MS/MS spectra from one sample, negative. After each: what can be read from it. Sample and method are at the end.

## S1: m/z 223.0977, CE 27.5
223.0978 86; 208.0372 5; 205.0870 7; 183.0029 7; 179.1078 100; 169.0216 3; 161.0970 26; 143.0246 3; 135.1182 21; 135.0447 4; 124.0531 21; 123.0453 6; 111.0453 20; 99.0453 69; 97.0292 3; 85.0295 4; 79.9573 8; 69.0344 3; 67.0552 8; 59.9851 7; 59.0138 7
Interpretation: The ion is C12H15O4-. Estimated probability 1.00.
Annotated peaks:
59.0138: C2H3O2-
67.0552: C5H7-
85.0295: C4H5O2-
99.0453: C5H7O2-
111.0453: C6H7O2-
123.0453: C7H7O2-
124.0531: C7H8O2-•
135.0447: C8H7O2- (C4H8O2 lost)
135.1182: C10H15- (C2O4 lost)
161.0970: C11H13O- (CH2O3 lost)
179.1078: C11H15O2- (CO2 lost)
205.0870: C12H13O3- (H2O lost)
223.0978: precursor

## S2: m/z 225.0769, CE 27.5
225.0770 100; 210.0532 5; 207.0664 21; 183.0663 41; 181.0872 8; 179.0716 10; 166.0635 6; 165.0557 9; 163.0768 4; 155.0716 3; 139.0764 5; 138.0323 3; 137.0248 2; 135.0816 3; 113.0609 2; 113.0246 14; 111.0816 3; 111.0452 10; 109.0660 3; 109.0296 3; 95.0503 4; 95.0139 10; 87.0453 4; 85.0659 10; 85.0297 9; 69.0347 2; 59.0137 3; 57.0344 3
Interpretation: The ion is C11H13O5-. Estimated probability 1.00.
Annotated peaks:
57.0344: C3H5O-
59.0137: C2H3O2-
69.0347: C4H5O-
85.0297: C4H5O2-
85.0659: C5H9O-
87.0453: C4H7O2-
95.0139: C5H3O2-
95.0503: C6H7O-
109.0296: C6H5O2-
109.0660: C7H9O-
111.0452: C6H7O2-
111.0816: C7H11O-
113.0246: C5H5O3-
113.0609: C6H9O2-
135.0816: C9H11O- (C2H2O4 lost)
137.0248: C7H5O3- (C4H8O2 lost)
139.0764: C8H11O2- (C3H2O3 lost)
155.0716: C8H11O3- (C3H2O2 lost)
163.0768: C10H11O2- (CH2O3 lost)
165.0557: C9H9O3- (C2H4O2 lost)
166.0635: C9H10O3-•
179.0716: C10H11O3- (CH2O2 lost)
181.0872: C10H13O3- (CO2 lost)
183.0663: C9H11O4- (C2H2O lost)
207.0664: C11H11O4- (H2O lost)
210.0532: C10H10O5-•
225.0770: precursor

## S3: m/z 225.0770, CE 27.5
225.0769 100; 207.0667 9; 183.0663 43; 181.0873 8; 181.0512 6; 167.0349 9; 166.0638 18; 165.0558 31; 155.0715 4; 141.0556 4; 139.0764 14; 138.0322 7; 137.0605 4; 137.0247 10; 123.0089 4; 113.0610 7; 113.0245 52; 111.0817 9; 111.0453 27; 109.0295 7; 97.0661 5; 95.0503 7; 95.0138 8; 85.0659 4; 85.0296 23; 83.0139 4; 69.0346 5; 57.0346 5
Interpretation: The ion is C11H13O5-. Estimated probability 1.00.
Annotated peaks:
57.0346: C3H5O-
69.0346: C4H5O-
83.0139: C4H3O2-
85.0296: C4H5O2-
85.0659: C5H9O-
95.0138: C5H3O2-
95.0503: C6H7O-
97.0661: C6H9O-
109.0295: C6H5O2-
111.0453: C6H7O2-
111.0817: C7H11O-
113.0245: C5H5O3-
113.0610: C6H9O2-
137.0247: C7H5O3- (C4H8O2 lost)
137.0605: C8H9O2- (C3H4O3 lost)
138.0322: C7H6O3-•
139.0764: C8H11O2- (C3H2O3 lost)
141.0556: C7H9O3- (C4H4O2 lost)
155.0715: C8H11O3- (C3H2O2 lost)
165.0558: C9H9O3- (C2H4O2 lost)
166.0638: C9H10O3-•
167.0349: C8H7O4- (C3H6O lost)
181.0512: C9H9O4- (C2H4O lost)
181.0873: C10H13O3- (CO2 lost)
183.0663: C9H11O4- (C2H2O lost)
207.0667: C11H11O4- (H2O lost)
225.0769: precursor

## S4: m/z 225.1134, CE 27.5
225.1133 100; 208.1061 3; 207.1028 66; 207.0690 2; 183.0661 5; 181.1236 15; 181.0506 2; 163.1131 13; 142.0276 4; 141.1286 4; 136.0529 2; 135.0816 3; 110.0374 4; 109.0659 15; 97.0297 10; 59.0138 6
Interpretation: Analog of 5-(4-methyl-5-oxo-2H-furan-3-yl)pentanoic acid (CC1=C(CCCCC(=O)O)COC1=O); mass difference +28.0313, +C2H4. Ion C12H17O4-, neutral C12H18O4. The link is tentative.
Annotated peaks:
59.0138: C2H3O2-
97.0297: C5H5O2-
109.0659: C7H9O-
135.0816: C9H11O- (C3H6O3 lost)
163.1131: C11H15O- (CH2O3 lost)
181.1236: C11H17O2- (CO2 lost)
207.1028: C12H15O3- (H2O lost)
225.1133: precursor

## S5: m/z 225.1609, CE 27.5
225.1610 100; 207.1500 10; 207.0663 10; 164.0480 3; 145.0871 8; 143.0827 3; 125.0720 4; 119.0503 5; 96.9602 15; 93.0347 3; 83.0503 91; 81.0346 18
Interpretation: C12H21N2O2-; most likely C12H22N2O2 as [M-H]-. No structure assigned. Estimated probability 0.94.
Annotated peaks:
81.0346: C5H5O-
83.0503: C5H7O-
119.0503: C8H7O-
125.0720: C6H9N2O-
207.1500: C12H19N2O- (H2O lost)
225.1610: precursor

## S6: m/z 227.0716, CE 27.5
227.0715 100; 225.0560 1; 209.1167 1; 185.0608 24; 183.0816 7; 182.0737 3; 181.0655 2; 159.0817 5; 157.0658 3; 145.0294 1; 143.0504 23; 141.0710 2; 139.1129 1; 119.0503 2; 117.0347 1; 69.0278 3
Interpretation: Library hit: Resveratrol; C14H12O3; [M-H]-; Oc1ccc(C=Cc2cc(O)cc(O)c2)cc1. Regioisomers cannot be ruled out by MS2. Belongs to Phenylpropanoids and polyketides > Stilbenes.
Annotated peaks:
117.0347: C8H5O-
119.0503: C8H7O-
141.0710: C11H9- (C3H2O3 lost)
143.0504: C10H7O- (C4H4O2 lost)
145.0294: C9H5O2- (C5H6O lost)
157.0658: C11H9O- (C3H2O2 lost)
181.0655: C13H9O- (CH2O2 lost)
182.0737: C13H10O-•
183.0816: C13H11O- (CO2 lost)
185.0608: C12H9O2- (C2H2O lost)
227.0715: precursor

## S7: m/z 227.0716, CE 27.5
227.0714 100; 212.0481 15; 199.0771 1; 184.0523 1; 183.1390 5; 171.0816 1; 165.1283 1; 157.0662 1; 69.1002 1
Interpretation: The ion is C14H11O3-. Estimated probability 1.00.
Annotated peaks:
157.0662: C11H9O- (C3H2O2 lost)
171.0816: C12H11O- (C2O2 lost)
199.0771: C13H11O2- (CO lost)
212.0481: C13H8O3-•
227.0714: precursor

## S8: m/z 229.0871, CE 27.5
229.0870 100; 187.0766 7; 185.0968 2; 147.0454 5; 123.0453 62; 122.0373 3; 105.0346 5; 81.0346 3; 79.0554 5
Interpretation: The ion is C14H13O3-. Estimated probability 1.00.
Annotated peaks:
79.0554: C6H7-
81.0346: C5H5O-
105.0346: C7H5O-
123.0453: C7H7O2-
147.0454: C9H7O2- (C5H6O lost)
187.0766: C12H11O2- (C2H2O lost)
229.0870: precursor

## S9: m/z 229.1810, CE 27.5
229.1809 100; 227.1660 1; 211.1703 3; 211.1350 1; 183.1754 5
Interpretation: The ion is C13H25O3-. Estimated probability 1.00.
Annotated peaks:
183.1754: C12H23O- (CH2O2 lost)
211.1703: C13H23O2- (H2O lost)
229.1809: precursor

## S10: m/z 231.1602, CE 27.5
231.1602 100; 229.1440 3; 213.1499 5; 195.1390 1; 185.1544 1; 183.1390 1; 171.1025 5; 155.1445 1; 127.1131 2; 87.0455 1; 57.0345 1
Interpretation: The ion is C12H23O4-. Estimated probability 1.00.
Annotated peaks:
57.0345: C3H5O-
87.0455: C4H7O2-
127.1131: C8H15O-
155.1445: C10H19O- (C2H4O3 lost)
171.1025: C9H15O3- (C3H8O lost)
183.1390: C11H19O2- (CH4O2 lost)
185.1544: C11H21O2- (CH2O2 lost)
195.1390: C12H19O2- (2 H2O lost)
213.1499: C12H21O3- (H2O lost)
231.1602: precursor

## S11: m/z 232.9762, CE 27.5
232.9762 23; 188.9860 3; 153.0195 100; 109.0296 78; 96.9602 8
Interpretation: The ion is C7H5O7S-. Likely class: Organic sulfuric acids and derivatives. Estimated probability 0.96.
Annotated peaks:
96.9602: HO4S-
109.0296: C6H5O2-
153.0195: C7H5O4- (SO3 lost)
232.9762: precursor

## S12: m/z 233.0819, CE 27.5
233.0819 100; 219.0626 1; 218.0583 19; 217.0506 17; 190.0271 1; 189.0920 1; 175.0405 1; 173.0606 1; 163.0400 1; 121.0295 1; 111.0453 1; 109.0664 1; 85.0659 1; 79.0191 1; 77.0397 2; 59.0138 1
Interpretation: C13H13O4-; most likely C13H14O4 as [M-H]-. No structure assigned. Likely class: Benzopyrans. Estimated probability 0.99.
Annotated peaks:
59.0138: C2H3O2-
77.0397: C6H5-
79.0191: C5H3O-
111.0453: C6H7O2-
121.0295: C7H5O2-
163.0400: C9H7O3- (C4H6O lost)
175.0405: C10H7O3- (C3H6O lost)
189.0920: C12H13O2- (CO2 lost)
217.0506: C12H9O4- (CH4 lost)
218.0583: C12H10O4-•
233.0819: precursor
Ranked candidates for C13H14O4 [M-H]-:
0.06 Cc1c(O)cc2oc(C(C)C)cc(=O)c2c1O (in silico)
0.04 Cc1c(O)cc(O)c2c(=O)cc(C(C)C)oc12 (in silico)
0.90 not listed

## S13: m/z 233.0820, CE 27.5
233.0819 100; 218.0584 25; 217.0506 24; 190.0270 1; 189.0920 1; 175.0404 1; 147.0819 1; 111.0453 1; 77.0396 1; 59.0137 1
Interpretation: C13H13O4-; most likely C13H14O4 as [M-H]-. No structure assigned. Likely class: Benzopyrans. Estimated probability 0.99.
Annotated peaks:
77.0396: C6H5-
111.0453: C6H7O2-
147.0819: C10H11O- (C3H2O3 lost)
175.0404: C10H7O3- (C3H6O lost)
189.0920: C12H13O2- (CO2 lost)
217.0506: C12H9O4- (CH4 lost)
218.0584: C12H10O4-•
233.0819: precursor
Ranked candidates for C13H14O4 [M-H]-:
0.06 Cc1c(O)cc2oc(C(C)C)cc(=O)c2c1O (in silico)
0.04 Cc1c(O)cc(O)c2c(=O)cc(C(C)C)oc12 (in silico)
0.90 not listed

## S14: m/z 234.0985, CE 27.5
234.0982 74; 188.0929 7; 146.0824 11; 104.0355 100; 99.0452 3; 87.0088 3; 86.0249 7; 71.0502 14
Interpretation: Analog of Hopantenic acid (CC(C)(CO)C(O)C(=O)NCCCC(=O)O); mass difference +1.9793, +O -CH2. Formula C9H17NO6, [M-H]-.
Annotated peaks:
71.0502: C4H7O-
86.0249: C3H4NO2-
99.0452: C5H7O2-
104.0355: C3H6NO3-
146.0824: C6H12NO3- (C3H4O3 lost)
234.0982: precursor

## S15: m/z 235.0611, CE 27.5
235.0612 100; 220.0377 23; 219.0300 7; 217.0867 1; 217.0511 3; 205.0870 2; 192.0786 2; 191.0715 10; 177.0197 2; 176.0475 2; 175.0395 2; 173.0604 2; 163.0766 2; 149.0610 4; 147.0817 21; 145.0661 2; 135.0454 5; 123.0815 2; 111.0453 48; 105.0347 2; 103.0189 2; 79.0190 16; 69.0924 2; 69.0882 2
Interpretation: The ion is C12H11O5-. Estimated probability 0.99.
Annotated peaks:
79.0190: C5H3O-
105.0347: C7H5O-
111.0453: C6H7O2-
135.0454: C8H7O2-
145.0661: C10H9O- (C2H2O4 lost)
147.0817: C10H11O- (C2O4 lost)
149.0610: C9H9O2- (C3H2O3 lost)
173.0604: C11H9O2- (CH2O3 lost)
175.0395: C10H7O3- (C2H4O2 lost)
177.0197: C9H5O4- (C3H6O lost)
191.0715: C11H11O3- (CO2 lost)
217.0511: C12H9O4- (H2O lost)
219.0300: C11H7O5- (CH4 lost)
220.0377: C11H8O5-•
235.0612: precursor

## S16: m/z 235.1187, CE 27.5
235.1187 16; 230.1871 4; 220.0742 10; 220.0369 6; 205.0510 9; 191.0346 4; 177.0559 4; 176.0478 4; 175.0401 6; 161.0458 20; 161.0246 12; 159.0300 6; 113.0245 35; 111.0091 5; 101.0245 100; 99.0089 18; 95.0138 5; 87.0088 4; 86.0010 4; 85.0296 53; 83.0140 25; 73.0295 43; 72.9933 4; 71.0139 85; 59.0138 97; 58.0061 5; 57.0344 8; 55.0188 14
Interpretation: C10H19O6-; most likely C10H20O6 as [M-H]-. No structure assigned. Likely class: Organooxygen compounds. Estimated probability 0.97.
Annotated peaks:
55.0188: C3H3O-
57.0344: C3H5O-
59.0138: C2H3O2-
71.0139: C3H3O2-
72.9933: C2HO3-
73.0295: C3H5O2-
83.0140: C4H3O2-
85.0296: C4H5O2-
87.0088: C3H3O3-
95.0138: C5H3O2-
99.0089: C4H3O3-
101.0245: C4H5O3-
111.0091: C5H3O3-
113.0245: C5H5O3-
161.0458: C6H9O5- (C4H10O lost)
235.1187: precursor
Ranked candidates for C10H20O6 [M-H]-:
0.08 2-(hydroxymethyl)-6-(2-methylpropoxy)oxane-3,4,5-triol, CC(C)COC1OC(CO)C(O)C(O)C1O
0.05 Butyl-a-glucopyranoside, CCCCOC1OC(CO)C(O)C(O)C1O
0.03 2,5-bis(hydroxymethyl)-2-(2-methylpropoxy)oxolane-3,4-diol, CC(C)COC1(CO)OC(CO)C(O)C1O
0.84 not listed

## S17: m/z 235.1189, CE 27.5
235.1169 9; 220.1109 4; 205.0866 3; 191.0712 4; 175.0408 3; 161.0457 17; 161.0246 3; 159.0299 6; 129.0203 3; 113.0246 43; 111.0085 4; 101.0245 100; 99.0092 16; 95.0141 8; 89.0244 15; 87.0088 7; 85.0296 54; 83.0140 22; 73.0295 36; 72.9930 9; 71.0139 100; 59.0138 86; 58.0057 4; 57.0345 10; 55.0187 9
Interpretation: C10H19O6-; most likely C10H20O6 as [M-H]-. No structure assigned. Likely class: Organooxygen compounds. Estimated probability 0.98.
Annotated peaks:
55.0187: C3H3O-
57.0345: C3H5O-
59.0138: C2H3O2-
71.0139: C3H3O2-
72.9930: C2HO3-
73.0295: C3H5O2-
83.0140: C4H3O2-
85.0296: C4H5O2-
87.0088: C3H3O3-
89.0244: C3H5O3-
95.0141: C5H3O2-
99.0092: C4H3O3-
101.0245: C4H5O3-
113.0246: C5H5O3-
161.0457: C6H9O5- (C4H10O lost)
235.1169: precursor
Ranked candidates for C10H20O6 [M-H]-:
0.08 2-(hydroxymethyl)-6-(2-methylpropoxy)oxane-3,4,5-triol, CC(C)COC1OC(CO)C(O)C(O)C1O
0.05 Butyl-a-glucopyranoside, CCCCOC1OC(CO)C(O)C(O)C1O
0.03 2,5-bis(hydroxymethyl)-2-(2-methylpropoxy)oxolane-3,4-diol, CC(C)COC1(CO)OC(CO)C(O)C1O
0.84 not listed

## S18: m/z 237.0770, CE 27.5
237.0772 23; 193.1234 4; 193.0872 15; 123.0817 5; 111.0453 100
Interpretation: The ion is C12H13O5-. Likely class: Organooxygen compounds. Estimated probability 1.00.
Annotated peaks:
111.0453: C6H7O2-
123.0817: C8H11O-
193.0872: C11H13O3- (CO2 lost)
237.0772: precursor

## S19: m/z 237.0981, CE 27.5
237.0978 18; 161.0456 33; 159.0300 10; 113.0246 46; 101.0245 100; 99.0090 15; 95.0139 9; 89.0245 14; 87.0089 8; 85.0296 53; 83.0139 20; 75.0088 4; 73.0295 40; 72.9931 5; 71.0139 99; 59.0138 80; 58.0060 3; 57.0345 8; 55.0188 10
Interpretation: The ion is C9H17O7-. Likely class: Organooxygen compounds. Estimated probability 1.00.
Annotated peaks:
55.0188: C3H3O-
57.0345: C3H5O-
59.0138: C2H3O2-
71.0139: C3H3O2-
72.9931: C2HO3-
73.0295: C3H5O2-
75.0088: C2H3O3-
83.0139: C4H3O2-
85.0296: C4H5O2-
87.0089: C3H3O3-
89.0245: C3H5O3-
95.0139: C5H3O2-
99.0090: C4H3O3-
101.0245: C4H5O3-
113.0246: C5H5O3-
159.0300: C6H7O5- (C3H10O2 lost)
161.0456: C6H9O5- (C3H8O2 lost)
237.0978: precursor

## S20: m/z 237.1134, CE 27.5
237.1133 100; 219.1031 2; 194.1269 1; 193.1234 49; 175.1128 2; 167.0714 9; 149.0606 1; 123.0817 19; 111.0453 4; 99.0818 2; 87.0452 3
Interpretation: The ion is C13H17O4-. Estimated probability 1.00.
Annotated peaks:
87.0452: C4H7O2-
99.0818: C6H11O-
111.0453: C6H7O2-
123.0817: C8H11O-
167.0714: C9H11O3- (C4H6O lost)
193.1234: C12H17O2- (CO2 lost)
237.1133: precursor

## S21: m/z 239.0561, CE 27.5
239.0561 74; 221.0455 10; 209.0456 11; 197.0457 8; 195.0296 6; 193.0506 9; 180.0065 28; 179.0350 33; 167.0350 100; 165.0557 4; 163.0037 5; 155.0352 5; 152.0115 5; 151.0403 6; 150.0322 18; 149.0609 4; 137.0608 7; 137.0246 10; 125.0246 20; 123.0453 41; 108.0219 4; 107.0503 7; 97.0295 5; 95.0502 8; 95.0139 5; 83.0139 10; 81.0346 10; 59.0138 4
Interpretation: The ion is C11H11O6-. Estimated probability 1.00.
Annotated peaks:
81.0346: C5H5O-
83.0139: C4H3O2-
95.0139: C5H3O2-
95.0502: C6H7O-
97.0295: C5H5O2-
107.0503: C7H7O-
123.0453: C7H7O2-
125.0246: C6H5O3-
137.0246: C7H5O3-
137.0608: C8H9O2-
150.0322: C8H6O3-•
151.0403: C8H7O3- (C3H4O3 lost)
155.0352: C7H7O4- (C4H4O2 lost)
165.0557: C9H9O3- (C2H2O3 lost)
167.0350: C8H7O4- (C3H4O2 lost)
179.0350: C9H7O4- (C2H4O2 lost)
193.0506: C10H9O4- (CH2O2 lost)
195.0296: C9H7O5- (C2H4O lost)
197.0457: C9H9O5- (C2H2O lost)
209.0456: C10H9O5- (CH2O lost)
221.0455: C11H9O5- (H2O lost)
239.0561: precursor

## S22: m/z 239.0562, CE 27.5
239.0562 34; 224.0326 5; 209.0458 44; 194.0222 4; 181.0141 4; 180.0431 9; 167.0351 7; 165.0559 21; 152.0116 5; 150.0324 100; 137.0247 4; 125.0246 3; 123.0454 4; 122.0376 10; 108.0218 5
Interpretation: The ion is C11H11O6-. Estimated probability 1.00.
Annotated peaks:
137.0247: C7H5O3-
150.0324: C8H6O3-•
165.0559: C9H9O3- (C2H2O3 lost)
167.0351: C8H7O4- (C3H4O2 lost)
209.0458: C10H9O5- (CH2O lost)
239.0562: precursor

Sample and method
Species named by the depositors: Callistemon rigidus
Instrument: Q Exactive
Project: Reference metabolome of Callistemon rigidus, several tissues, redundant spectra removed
